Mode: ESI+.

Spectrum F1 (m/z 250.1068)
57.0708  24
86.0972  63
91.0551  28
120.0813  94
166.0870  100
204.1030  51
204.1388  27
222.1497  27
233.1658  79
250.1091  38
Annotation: Likely formula C13H15NO4 ([M+H]+, ion C13H16NO4+). Estimated probability 0.93. Retention time: 681 s.
Peak assignments: 57.0708 = C4H9+ | 86.0972 = C5H12N+ | 91.0551 = C7H7+ | 120.0813 = C8H10N+ | 166.0870 = C9H12NO2+ loss of C4H4O2 | 204.1030 = C12H14NO2+ loss of CH2O2 | 250.1091 = C13H16NO4+ (precursor)

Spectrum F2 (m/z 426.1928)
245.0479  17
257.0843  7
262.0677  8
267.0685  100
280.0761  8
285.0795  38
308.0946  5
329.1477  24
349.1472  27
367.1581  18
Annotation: Unknown. Retention time: 688 s.

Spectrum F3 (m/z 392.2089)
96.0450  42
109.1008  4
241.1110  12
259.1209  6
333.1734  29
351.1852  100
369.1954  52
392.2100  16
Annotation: No confident match or formula. Retention time: 690 s.

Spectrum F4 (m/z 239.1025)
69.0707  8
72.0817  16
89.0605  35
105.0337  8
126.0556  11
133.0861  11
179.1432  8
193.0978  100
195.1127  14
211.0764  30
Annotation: Likely formula C11H14N2O4 ([M+H]+, ion C11H15N2O4+). Class: Carboxylic acids and derivatives. Estimated probability 0.95. Retention time: 691 s.
Peak assignments: 69.0707 = C5H9+ | 72.0817 = C4H10N+ | 89.0605 = C4H9O2+ | 105.0337 = C7H5O+ | 126.0556 = C6H8NO2+ | 193.0978 = C10H13N2O2+ loss of CH2O2 | 195.1127 = C10H15N2O2+ loss of CO2

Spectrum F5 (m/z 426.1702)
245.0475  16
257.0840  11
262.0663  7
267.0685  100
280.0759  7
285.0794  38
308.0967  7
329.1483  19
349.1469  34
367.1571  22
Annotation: No annotation. Retention time: 691 s.

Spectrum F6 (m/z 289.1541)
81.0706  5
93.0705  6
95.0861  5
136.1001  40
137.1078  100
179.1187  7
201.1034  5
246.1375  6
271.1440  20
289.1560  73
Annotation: Tentative composition C16H21N2O3+. Estimated probability 0.63. Retention time: 693 s.
Peak assignments: 81.0706 = C6H9+ | 93.0705 = C7H9+ | 95.0861 = C7H11+ | 136.1001 = C8H12N2+• | 137.1078 = C8H13N2+ | 179.1187 = C10H15N2O+ | 201.1034 = C12H13N2O+ loss of C4H8O2 | 289.1560 = C16H21N2O3+ (precursor)

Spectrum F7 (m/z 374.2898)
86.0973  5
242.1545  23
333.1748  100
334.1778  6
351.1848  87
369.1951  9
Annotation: No annotation. Retention time: 693 s.

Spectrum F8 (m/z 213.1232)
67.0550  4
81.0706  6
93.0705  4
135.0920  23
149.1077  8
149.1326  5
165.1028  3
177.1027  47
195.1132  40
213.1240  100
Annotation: Ion formula C10H17N2O3+; adduct and structure open. Estimated probability 1.00. Retention time: 694 s.
Peak assignments: 67.0550 = C5H7+ | 81.0706 = C6H9+ | 93.0705 = C7H9+ | 135.0920 = C8H11N2+ loss of C2H6O3 | 149.1077 = C9H13N2+ loss of CH2O2 + H2O | 165.1028 = C9H13N2O+ loss of CH4O2 | 177.1027 = C10H13N2O+ loss of 2 H2O | 195.1132 = C10H15N2O2+ loss of H2O | 213.1240 = C10H17N2O3+ (precursor)

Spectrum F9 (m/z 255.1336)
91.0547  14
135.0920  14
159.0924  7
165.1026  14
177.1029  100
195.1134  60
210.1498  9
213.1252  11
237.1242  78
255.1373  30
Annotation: Likely formula C12H18N2O4 ([M+H]+, ion C12H19N2O4+). Estimated probability 0.94. Retention time: 702 s.
Peak assignments: 91.0547 = C7H7+ | 135.0920 = C8H11N2+ | 159.0924 = C10H11N2+ loss of C2H8O4 | 165.1026 = C9H13N2O+ loss of C3H6O3 | 177.1029 = C10H13N2O+ loss of C2H6O3 | 195.1134 = C10H15N2O2+ loss of C2H4O2 | 213.1252 = C10H17N2O3+ loss of C2H2O | 237.1242 = C12H17N2O3+ loss of H2O | 255.1373 = C12H19N2O4+ (precursor)

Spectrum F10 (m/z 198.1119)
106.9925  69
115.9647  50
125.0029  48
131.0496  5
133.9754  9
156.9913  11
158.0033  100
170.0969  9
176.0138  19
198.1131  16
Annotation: No annotation. Retention time: 702 s.

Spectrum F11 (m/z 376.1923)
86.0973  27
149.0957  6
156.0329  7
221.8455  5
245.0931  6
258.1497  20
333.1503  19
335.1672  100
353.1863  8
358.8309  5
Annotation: No annotation. Retention time: 705 s.

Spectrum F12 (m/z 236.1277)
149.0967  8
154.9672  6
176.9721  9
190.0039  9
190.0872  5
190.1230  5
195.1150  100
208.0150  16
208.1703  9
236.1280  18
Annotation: Unknown. Retention time: 708 s.

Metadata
Source given for the study: cereal vinegar sediment (food)
MS platform: Q Exactive HF-X
Preparation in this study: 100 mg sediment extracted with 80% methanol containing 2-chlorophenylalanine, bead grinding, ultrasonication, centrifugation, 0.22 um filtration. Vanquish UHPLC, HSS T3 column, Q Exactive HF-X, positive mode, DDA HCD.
Run details: extract: 80% methanol; material: cereal vinegar sediment; method: positive mode, HSS T3, Q Exactive HF-X
Study: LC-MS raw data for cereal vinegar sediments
